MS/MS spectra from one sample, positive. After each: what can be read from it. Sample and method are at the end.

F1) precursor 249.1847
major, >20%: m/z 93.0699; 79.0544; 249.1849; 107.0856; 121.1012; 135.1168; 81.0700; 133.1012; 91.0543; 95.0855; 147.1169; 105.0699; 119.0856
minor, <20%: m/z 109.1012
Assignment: Composition C16H25O2+; not identified further. (p = 1.00). RT = 669 s.
Assigned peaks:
249.1849 = C16H25O2+ precursor
147.1169 = C11H15+
135.1168 = C10H15+
133.1012 = C10H13+
121.1012 = C9H13+
119.0856 = C9H11+
109.1012 = C8H13+
107.0856 = C8H11+
105.0699 = C8H9+
95.0855 = C7H11+
93.0699 = C7H9+
91.0543 = C7H7+
81.0700 = C6H9+
79.0544 = C6H7+

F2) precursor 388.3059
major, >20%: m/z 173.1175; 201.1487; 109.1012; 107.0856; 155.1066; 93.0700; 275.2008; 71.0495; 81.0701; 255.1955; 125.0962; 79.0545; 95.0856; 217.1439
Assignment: Composition C21H42NO5+; not identified further. (p = 0.92). RT = 701 s.
Assigned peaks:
275.2008 = C18H27O2+
255.1955 = C15H27O3+
217.1439 = C11H21O4+
201.1487 = C11H21O3+
173.1175 = C9H17O3+
155.1066 = C9H15O2+
125.0962 = C8H13O+
109.1012 = C8H13+
107.0856 = C8H11+
95.0856 = C7H11+
93.0700 = C7H9+
81.0701 = C6H9+
79.0545 = C6H7+
71.0495 = C4H7O+

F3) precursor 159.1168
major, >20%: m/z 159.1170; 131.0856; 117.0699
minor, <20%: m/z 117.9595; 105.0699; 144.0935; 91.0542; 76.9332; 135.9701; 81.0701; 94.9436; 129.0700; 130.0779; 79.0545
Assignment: Composition C12H15+; not identified further. (p = 1.00). RT = 671 s.
Assigned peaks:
159.1170 = C12H15+ precursor
144.0935 = C11H12+•
131.0856 = C10H11+
129.0700 = C10H9+
117.0699 = C9H9+
105.0699 = C8H9+
91.0542 = C7H7+
81.0701 = C6H9+
79.0545 = C6H7+

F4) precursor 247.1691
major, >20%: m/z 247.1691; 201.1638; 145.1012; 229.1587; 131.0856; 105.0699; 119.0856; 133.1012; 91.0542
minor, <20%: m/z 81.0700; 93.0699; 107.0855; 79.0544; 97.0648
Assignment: Composition C16H23O2+; not identified further. (p = 1.00). RT = 680 s.
Assigned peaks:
247.1691 = C16H23O2+ precursor
229.1587 = C16H21O+
201.1638 = C15H21+
145.1012 = C11H13+
133.1012 = C10H13+
131.0856 = C10H11+
119.0856 = C9H11+
107.0855 = C8H11+
105.0699 = C8H9+
97.0648 = C6H9O+
93.0699 = C7H9+
91.0542 = C7H7+
81.0700 = C6H9+
79.0544 = C6H7+

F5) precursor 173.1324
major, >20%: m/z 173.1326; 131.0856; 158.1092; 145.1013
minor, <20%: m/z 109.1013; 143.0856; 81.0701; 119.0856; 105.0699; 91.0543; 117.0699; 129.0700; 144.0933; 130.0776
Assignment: Composition C13H17+; not identified further. (p = 0.99). RT = 670 s.
Assigned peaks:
173.1326 = C13H17+ precursor
158.1092 = C12H14+•
145.1013 = C11H13+
143.0856 = C11H11+
131.0856 = C10H11+
129.0700 = C10H9+
119.0856 = C9H11+
117.0699 = C9H9+
109.1013 = C8H13+
105.0699 = C8H9+
91.0543 = C7H7+
81.0701 = C6H9+

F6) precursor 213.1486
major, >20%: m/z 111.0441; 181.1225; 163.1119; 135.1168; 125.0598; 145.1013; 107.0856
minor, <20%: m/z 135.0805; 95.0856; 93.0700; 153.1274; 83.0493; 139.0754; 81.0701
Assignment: Composition C12H21O3+; not identified further. (p = 1.00). RT = 696 s.
Assigned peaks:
181.1225 = C11H17O2+
163.1119 = C11H15O+
153.1274 = C10H17O+
145.1013 = C11H13+
139.0754 = C8H11O2+
135.1168 = C10H15+
135.0805 = C9H11O+
125.0598 = C7H9O2+
111.0441 = C6H7O2+
107.0856 = C8H11+
95.0856 = C7H11+
93.0700 = C7H9+
83.0493 = C5H7O+
81.0701 = C6H9+

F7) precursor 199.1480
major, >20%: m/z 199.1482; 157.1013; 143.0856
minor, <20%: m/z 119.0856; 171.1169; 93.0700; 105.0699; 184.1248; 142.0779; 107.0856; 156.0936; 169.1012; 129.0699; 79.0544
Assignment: Composition C15H19+; not identified further. (p = 1.00). RT = 668 s.
Assigned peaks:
199.1482 = C15H19+ precursor
184.1248 = C14H16+•
171.1169 = C13H15+
169.1012 = C13H13+
157.1013 = C12H13+
156.0936 = C12H12+•
143.0856 = C11H11+
142.0779 = C11H10+•
129.0699 = C10H9+
119.0856 = C9H11+
107.0856 = C8H11+
105.0699 = C8H9+
93.0700 = C7H9+
79.0544 = C6H7+

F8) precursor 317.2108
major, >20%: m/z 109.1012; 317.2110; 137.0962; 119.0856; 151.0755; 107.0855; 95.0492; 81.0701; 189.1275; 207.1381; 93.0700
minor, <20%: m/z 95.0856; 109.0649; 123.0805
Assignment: Ion C20H29O3+, likely [M+H]+ of C20H28O3; structure open. (p = 0.80). RT = 677 s.
Ranked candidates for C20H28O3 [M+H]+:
hydroxyretinoate, CC(C=CC1=C(C)C(O)CCC1(C)C)=CC=CC(C)=CC(=O)O (18%)
CC(C=CC1=C(C)C(=O)C(O)CC1(C)C)=CC=CC(C)=CCO (7%)
CC(C=CC=C(C)C=CC(=O)C1(C)CC(O)CC1(C)C)=CC=O (5%)
CC(C=CC=C(C)C=CC12OC1(C)CC(O)CC2(C)C)=CC=O (in silico) (3%)
none of these (67%)
Assigned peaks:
317.2110 = C20H29O3+ precursor
207.1381 = C13H19O2+
189.1275 = C13H17O+
151.0755 = C9H11O2+
137.0962 = C9H13O+
123.0805 = C8H11O+
119.0856 = C9H11+
109.1012 = C8H13+
109.0649 = C7H9O+
107.0855 = C8H11+
95.0856 = C7H11+
95.0492 = C6H7O+
93.0700 = C7H9+
81.0701 = C6H9+

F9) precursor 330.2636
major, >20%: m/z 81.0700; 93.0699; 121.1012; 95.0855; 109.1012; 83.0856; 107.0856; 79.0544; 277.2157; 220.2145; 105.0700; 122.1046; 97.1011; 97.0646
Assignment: Ion C18H36NO4+, likely [M+NH4]+ of C18H32O4; structure open. (p = 0.92). RT = 687 s.
Assigned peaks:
277.2157 = C18H29O2+
121.1012 = C9H13+
109.1012 = C8H13+
107.0856 = C8H11+
105.0700 = C8H9+
97.1011 = C7H13+
97.0646 = C6H9O+
95.0855 = C7H11+
93.0699 = C7H9+
83.0856 = C6H11+
81.0700 = C6H9+
79.0544 = C6H7+

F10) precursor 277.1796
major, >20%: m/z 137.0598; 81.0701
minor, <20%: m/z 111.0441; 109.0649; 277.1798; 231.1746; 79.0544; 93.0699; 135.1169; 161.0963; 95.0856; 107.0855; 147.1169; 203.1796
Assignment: Composition C17H25O3+; not identified further. (p = 1.00). RT = 696 s.
Assigned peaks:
277.1798 = C17H25O3+ precursor
231.1746 = C16H23O+
203.1796 = C15H23+
161.0963 = C11H13O+
147.1169 = C11H15+
137.0598 = C8H9O2+
135.1169 = C10H15+
111.0441 = C6H7O2+
109.0649 = C7H9O+
107.0855 = C8H11+
95.0856 = C7H11+
93.0699 = C7H9+
81.0701 = C6H9+
79.0544 = C6H7+

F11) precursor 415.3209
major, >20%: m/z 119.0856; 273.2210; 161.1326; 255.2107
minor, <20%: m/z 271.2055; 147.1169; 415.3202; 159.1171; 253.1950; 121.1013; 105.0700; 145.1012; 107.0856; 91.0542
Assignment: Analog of Tigogenin (CC1CCC2(OC1)OC1CC3C4CCC5CC(O)CCC5(C)C4CCC3(C)C1C2C); mass difference -2.0157, -H2. Likely C27H42O3, observed as [M+H]+. The link is tentative. RT = 687 s.
Assigned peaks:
415.3202 = C27H43O3+ precursor
273.2210 = C19H29O+
271.2055 = C19H27O+
255.2107 = C19H27+
253.1950 = C19H25+
161.1326 = C12H17+
159.1171 = C12H15+
147.1169 = C11H15+
145.1012 = C11H13+
121.1013 = C9H13+
119.0856 = C9H11+
107.0856 = C8H11+
105.0700 = C8H9+
91.0542 = C7H7+

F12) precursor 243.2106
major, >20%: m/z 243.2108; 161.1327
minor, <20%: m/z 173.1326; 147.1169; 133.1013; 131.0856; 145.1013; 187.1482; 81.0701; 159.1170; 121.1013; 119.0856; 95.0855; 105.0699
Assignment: Composition C18H27+; not identified further. (p = 1.00). RT = 676 s.
Assigned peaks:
243.2108 = C18H27+ precursor
187.1482 = C14H19+
173.1326 = C13H17+
161.1327 = C12H17+
159.1170 = C12H15+
147.1169 = C11H15+
145.1013 = C11H13+
133.1013 = C10H13+
131.0856 = C10H11+
121.1013 = C9H13+
119.0856 = C9H11+
105.0699 = C8H9+
95.0855 = C7H11+
81.0701 = C6H9+

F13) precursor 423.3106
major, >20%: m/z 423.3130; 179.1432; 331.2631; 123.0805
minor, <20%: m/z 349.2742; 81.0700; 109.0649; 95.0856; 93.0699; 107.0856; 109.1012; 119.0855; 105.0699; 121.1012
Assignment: Composition C25H43O5+; not identified further. (p = 0.97). RT = 691 s.
Assigned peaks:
423.3130 = C25H43O5+ precursor
349.2742 = C22H37O3+
331.2631 = C22H35O2+
179.1432 = C12H19O+
123.0805 = C8H11O+
121.1012 = C9H13+
119.0855 = C9H11+
109.1012 = C8H13+
109.0649 = C7H9O+
107.0856 = C8H11+
105.0699 = C8H9+
95.0856 = C7H11+
93.0699 = C7H9+
81.0700 = C6H9+

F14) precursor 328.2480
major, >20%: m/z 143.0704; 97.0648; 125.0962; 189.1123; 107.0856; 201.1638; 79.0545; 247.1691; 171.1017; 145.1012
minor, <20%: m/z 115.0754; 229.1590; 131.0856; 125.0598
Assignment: Composition C18H34NO4+; not identified further. (p = 0.98). RT = 681 s.
Assigned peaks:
247.1691 = C16H23O2+
229.1590 = C16H21O+
201.1638 = C15H21+
189.1123 = C9H17O4+
171.1017 = C9H15O3+
145.1012 = C11H13+
143.0704 = C7H11O3+
131.0856 = C10H11+
125.0962 = C8H13O+
125.0598 = C7H9O2+
115.0754 = C6H11O2+
107.0856 = C8H11+
97.0648 = C6H9O+
79.0545 = C6H7+

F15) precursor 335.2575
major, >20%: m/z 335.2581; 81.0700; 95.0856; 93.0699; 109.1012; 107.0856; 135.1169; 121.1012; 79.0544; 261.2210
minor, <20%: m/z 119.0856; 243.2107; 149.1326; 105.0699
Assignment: Composition C21H35O3+; not identified further. (p = 1.00). RT = 675 s.
Assigned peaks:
335.2581 = C21H35O3+ precursor
261.2210 = C18H29O+
243.2107 = C18H27+
149.1326 = C11H17+
135.1169 = C10H15+
121.1012 = C9H13+
119.0856 = C9H11+
109.1012 = C8H13+
107.0856 = C8H11+
105.0699 = C8H9+
95.0856 = C7H11+
93.0699 = C7H9+
81.0700 = C6H9+
79.0544 = C6H7+

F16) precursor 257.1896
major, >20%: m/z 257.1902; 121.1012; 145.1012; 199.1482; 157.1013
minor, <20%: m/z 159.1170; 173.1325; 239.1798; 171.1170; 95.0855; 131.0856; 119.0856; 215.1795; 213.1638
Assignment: Composition C18H25O+; not identified further. Class: Prenol lipids. (p = 1.00). RT = 686 s.
Assigned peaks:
257.1902 = C18H25O+ precursor
239.1798 = C18H23+
215.1795 = C16H23+
213.1638 = C16H21+
199.1482 = C15H19+
173.1325 = C13H17+
171.1170 = C13H15+
159.1170 = C12H15+
157.1013 = C12H13+
145.1012 = C11H13+
131.0856 = C10H11+
121.1012 = C9H13+
119.0856 = C9H11+
95.0855 = C7H11+

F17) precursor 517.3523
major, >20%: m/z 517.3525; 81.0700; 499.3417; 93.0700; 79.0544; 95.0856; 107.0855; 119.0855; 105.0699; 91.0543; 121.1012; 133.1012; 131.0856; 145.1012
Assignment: Composition C31H49O6+; not identified further. (p = 0.98). RT = 689 s.
Assigned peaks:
517.3525 = C31H49O6+ precursor
499.3417 = C31H47O5+
145.1012 = C11H13+
133.1012 = C10H13+
131.0856 = C10H11+
121.1012 = C9H13+
119.0855 = C9H11+
107.0855 = C8H11+
105.0699 = C8H9+
95.0856 = C7H11+
93.0700 = C7H9+
91.0543 = C7H7+
81.0700 = C6H9+
79.0544 = C6H7+

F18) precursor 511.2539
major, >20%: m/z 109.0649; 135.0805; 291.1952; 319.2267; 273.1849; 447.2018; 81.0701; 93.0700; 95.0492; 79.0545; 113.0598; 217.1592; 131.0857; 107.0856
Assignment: Composition C26H39O10+; not identified further. (p = 0.98). RT = 697 s.
Assigned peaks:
447.2018 = C24H31O8+
319.2267 = C20H31O3+
291.1952 = C18H27O3+
273.1849 = C18H25O2+
217.1592 = C15H21O+
135.0805 = C9H11O+
131.0857 = C10H11+
113.0598 = C6H9O2+
109.0649 = C7H9O+
107.0856 = C8H11+
95.0492 = C6H7O+
93.0700 = C7H9+
81.0701 = C6H9+
79.0545 = C6H7+

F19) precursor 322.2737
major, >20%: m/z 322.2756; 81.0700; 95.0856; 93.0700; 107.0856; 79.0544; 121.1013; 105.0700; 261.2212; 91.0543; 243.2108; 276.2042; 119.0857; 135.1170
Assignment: Composition C20H36NO2+; not identified further. (p = 1.00). RT = 679 s.
Assigned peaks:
322.2756 = C20H36NO2+ precursor
261.2212 = C18H29O+
243.2108 = C18H27+
135.1170 = C10H15+
121.1013 = C9H13+
119.0857 = C9H11+
107.0856 = C8H11+
105.0700 = C8H9+
95.0856 = C7H11+
93.0700 = C7H9+
91.0543 = C7H7+
81.0700 = C6H9+
79.0544 = C6H7+

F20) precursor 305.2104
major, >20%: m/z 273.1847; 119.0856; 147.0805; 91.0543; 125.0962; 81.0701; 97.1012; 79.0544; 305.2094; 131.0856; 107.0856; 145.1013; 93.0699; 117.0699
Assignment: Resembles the [M+H-H2O]+ spectrum of FA 18:3;O2 (m/z 293.2111); the precursor differs by +C. Ion formula C19H29O3+. Treat the relationship as a lead only. RT = 693 s.
Assigned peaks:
305.2094 = C19H29O3+ precursor
147.0805 = C10H11O+
145.1013 = C11H13+
131.0856 = C10H11+
125.0962 = C8H13O+
119.0856 = C9H11+
117.0699 = C9H9+
107.0856 = C8H11+
97.1012 = C7H13+
93.0699 = C7H9+
91.0543 = C7H7+
81.0701 = C6H9+
79.0544 = C6H7+

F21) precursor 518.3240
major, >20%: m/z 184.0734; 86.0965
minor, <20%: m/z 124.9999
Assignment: Lipid: LPC 18:3 (C26H48NO7P, [M+H]+). Double-bond position and branching are not determined. RT = 685 s.
Assigned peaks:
184.0734 = C5H15NO4P+
124.9999 = C2H6O4P+
86.0965 = C5H12N+

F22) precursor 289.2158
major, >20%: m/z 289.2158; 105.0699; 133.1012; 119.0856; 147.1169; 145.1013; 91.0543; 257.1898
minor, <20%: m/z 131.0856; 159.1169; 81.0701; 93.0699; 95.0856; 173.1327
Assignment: Composition C19H29O2+; not identified further. (p = 1.00). RT = 678 s.
Assigned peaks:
289.2158 = C19H29O2+ precursor
257.1898 = C18H25O+
173.1327 = C13H17+
159.1169 = C12H15+
147.1169 = C11H15+
145.1013 = C11H13+
133.1012 = C10H13+
131.0856 = C10H11+
119.0856 = C9H11+
105.0699 = C8H9+
95.0856 = C7H11+
93.0699 = C7H9+
91.0543 = C7H7+
81.0701 = C6H9+

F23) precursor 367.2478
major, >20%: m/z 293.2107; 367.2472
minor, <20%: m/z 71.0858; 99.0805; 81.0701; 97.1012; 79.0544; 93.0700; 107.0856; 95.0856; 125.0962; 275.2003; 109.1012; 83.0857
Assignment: Tentative composition C21H35O5+. (p = 0.85). RT = 677 s.
Assigned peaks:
367.2472 = C21H35O5+ precursor
293.2107 = C18H29O3+
275.2003 = C18H27O2+
125.0962 = C8H13O+
109.1012 = C8H13+
107.0856 = C8H11+
99.0805 = C6H11O+
97.1012 = C7H13+
95.0856 = C7H11+
93.0700 = C7H9+
83.0857 = C6H11+
81.0701 = C6H9+
79.0544 = C6H7+
71.0858 = C5H11+

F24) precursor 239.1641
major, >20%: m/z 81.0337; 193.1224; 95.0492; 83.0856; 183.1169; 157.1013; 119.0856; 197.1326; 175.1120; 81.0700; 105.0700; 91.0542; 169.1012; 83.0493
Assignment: Composition C14H23O3+; not identified further. (p = 1.00). RT = 672 s.
Assigned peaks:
193.1224 = C12H17O2+
175.1120 = C12H15O+
169.1012 = C13H13+
157.1013 = C12H13+
119.0856 = C9H11+
105.0700 = C8H9+
95.0492 = C6H7O+
91.0542 = C7H7+
83.0856 = C6H11+
83.0493 = C5H7O+
81.0700 = C6H9+
81.0337 = C5H5O+

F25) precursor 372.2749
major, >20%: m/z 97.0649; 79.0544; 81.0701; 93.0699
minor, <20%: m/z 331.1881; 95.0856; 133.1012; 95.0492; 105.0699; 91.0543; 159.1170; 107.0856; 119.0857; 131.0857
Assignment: Ion C20H38NO5+, likely [M+NH4]+ of C20H34O5; structure open. (p = 0.85). RT = 692 s.
Ranked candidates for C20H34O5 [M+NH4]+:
CCOC(=O)CCCCCCCC1OC1CC1OC1CC1OC1CC (19%)
none of these (81%)
Assigned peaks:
159.1170 = C12H15+
133.1012 = C10H13+
131.0857 = C10H11+
119.0857 = C9H11+
107.0856 = C8H11+
105.0699 = C8H9+
97.0649 = C6H9O+
95.0856 = C7H11+
95.0492 = C6H7O+
93.0699 = C7H9+
91.0543 = C7H7+
81.0701 = C6H9+
79.0544 = C6H7+

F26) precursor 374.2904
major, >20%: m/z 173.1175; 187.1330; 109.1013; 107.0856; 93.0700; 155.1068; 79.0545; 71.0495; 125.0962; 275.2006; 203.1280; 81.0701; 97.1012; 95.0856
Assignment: Ion C20H40NO5+, likely [M+NH4]+ of C20H36O5; structure open. (p = 0.96). RT = 678 s.
Assigned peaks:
275.2006 = C18H27O2+
203.1280 = C10H19O4+
187.1330 = C10H19O3+
173.1175 = C9H17O3+
155.1068 = C9H15O2+
125.0962 = C8H13O+
109.1013 = C8H13+
107.0856 = C8H11+
97.1012 = C7H13+
95.0856 = C7H11+
93.0700 = C7H9+
81.0701 = C6H9+
79.0545 = C6H7+
71.0495 = C4H7O+

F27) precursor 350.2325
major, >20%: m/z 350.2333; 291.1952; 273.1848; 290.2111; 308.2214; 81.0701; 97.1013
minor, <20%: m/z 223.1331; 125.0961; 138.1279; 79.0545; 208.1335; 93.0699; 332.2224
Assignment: Composition C20H32NO4+; not identified further. (p = 0.99). RT = 693 s.
Assigned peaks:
350.2333 = C20H32NO4+ precursor
332.2224 = C20H30NO3+
308.2214 = C18H30NO3+
291.1952 = C18H27O3+
290.2111 = C18H28NO2+
273.1848 = C18H25O2+
223.1331 = C13H19O3+
208.1335 = C12H18NO2+
138.1279 = C9H16N+
125.0961 = C8H13O+
97.1013 = C7H13+
93.0699 = C7H9+
81.0701 = C6H9+
79.0545 = C6H7+

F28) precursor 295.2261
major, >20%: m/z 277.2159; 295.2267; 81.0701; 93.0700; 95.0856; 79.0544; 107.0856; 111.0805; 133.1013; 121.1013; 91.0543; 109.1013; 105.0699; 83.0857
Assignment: Composition C18H31O3+; not identified further. (p = 1.00). RT = 691 s.
Assigned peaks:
295.2267 = C18H31O3+ precursor
277.2159 = C18H29O2+
133.1013 = C10H13+
121.1013 = C9H13+
111.0805 = C7H11O+
109.1013 = C8H13+
107.0856 = C8H11+
105.0699 = C8H9+
95.0856 = C7H11+
93.0700 = C7H9+
91.0543 = C7H7+
83.0857 = C6H11+
81.0701 = C6H9+
79.0544 = C6H7+

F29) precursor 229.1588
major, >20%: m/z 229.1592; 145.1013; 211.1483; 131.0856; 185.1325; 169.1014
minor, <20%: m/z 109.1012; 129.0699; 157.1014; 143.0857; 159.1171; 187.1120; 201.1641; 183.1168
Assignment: Composition C16H21O+; not identified further. (p = 1.00). RT = 682 s.
Assigned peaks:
229.1592 = C16H21O+ precursor
211.1483 = C16H19+
201.1641 = C15H21+
187.1120 = C13H15O+
185.1325 = C14H17+
183.1168 = C14H15+
169.1014 = C13H13+
159.1171 = C12H15+
157.1014 = C12H13+
145.1013 = C11H13+
143.0857 = C11H11+
131.0856 = C10H11+
129.0699 = C10H9+
109.1012 = C8H13+

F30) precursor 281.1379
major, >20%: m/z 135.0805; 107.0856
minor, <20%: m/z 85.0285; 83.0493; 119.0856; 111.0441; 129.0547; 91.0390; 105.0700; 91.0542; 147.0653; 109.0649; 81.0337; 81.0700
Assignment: Composition C15H21O5+; not identified further. (p = 0.99). RT = 673 s.
Ranked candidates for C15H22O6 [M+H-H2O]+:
Cc1ccc(C2OC(CO)C(O)C(C(O)CO)O2)cc1C (9%)
Cc1ccc(C2OCC(O)C(C(O)C(O)CO)O2)c(C)c1 (5%)
none of these (86%)
Assigned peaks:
147.0653 = C6H11O4+
135.0805 = C9H11O+
129.0547 = C6H9O3+
119.0856 = C9H11+
111.0441 = C6H7O2+
109.0649 = C7H9O+
107.0856 = C8H11+
105.0700 = C8H9+
91.0542 = C7H7+
91.0390 = C3H7O3+
85.0285 = C4H5O2+
83.0493 = C5H7O+
81.0700 = C6H9+
81.0337 = C5H5O+

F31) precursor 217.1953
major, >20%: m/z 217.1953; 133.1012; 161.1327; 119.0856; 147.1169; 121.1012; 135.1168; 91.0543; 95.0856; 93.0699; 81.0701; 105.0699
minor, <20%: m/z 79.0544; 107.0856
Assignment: Composition C16H25+; not identified further. (p = 1.00). RT = 691 s.
Assigned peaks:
217.1953 = C16H25+ precursor
161.1327 = C12H17+
147.1169 = C11H15+
135.1168 = C10H15+
133.1012 = C10H13+
121.1012 = C9H13+
119.0856 = C9H11+
107.0856 = C8H11+
105.0699 = C8H9+
95.0856 = C7H11+
93.0699 = C7H9+
91.0543 = C7H7+
81.0701 = C6H9+
79.0544 = C6H7+

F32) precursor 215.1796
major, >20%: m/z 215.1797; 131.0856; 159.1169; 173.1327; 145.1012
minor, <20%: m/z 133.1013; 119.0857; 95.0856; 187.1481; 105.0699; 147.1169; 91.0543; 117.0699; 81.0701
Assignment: Composition C16H23+; not identified further. (p = 1.00). RT = 669 s.
Assigned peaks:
215.1797 = C16H23+ precursor
187.1481 = C14H19+
173.1327 = C13H17+
159.1169 = C12H15+
147.1169 = C11H15+
145.1012 = C11H13+
133.1013 = C10H13+
131.0856 = C10H11+
119.0857 = C9H11+
117.0699 = C9H9+
105.0699 = C8H9+
95.0856 = C7H11+
91.0543 = C7H7+
81.0701 = C6H9+

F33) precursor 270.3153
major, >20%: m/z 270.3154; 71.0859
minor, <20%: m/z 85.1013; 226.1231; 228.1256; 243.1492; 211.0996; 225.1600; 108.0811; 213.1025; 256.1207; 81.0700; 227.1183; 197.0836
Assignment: Composition C18H40N+; not identified further. Class: Organonitrogen compounds. (p = 0.99). RT = 672 s.
Assigned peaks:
270.3154 = C18H40N+ precursor
85.1013 = C6H13+
71.0859 = C5H11+

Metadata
Organism: Solanum lycopersicum
Instrument: Q Exactive
Method: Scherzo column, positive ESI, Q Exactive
Extract: methanol-water (1:1)
Material: Leaves
Title: Tomato Endophyte Positive Mode
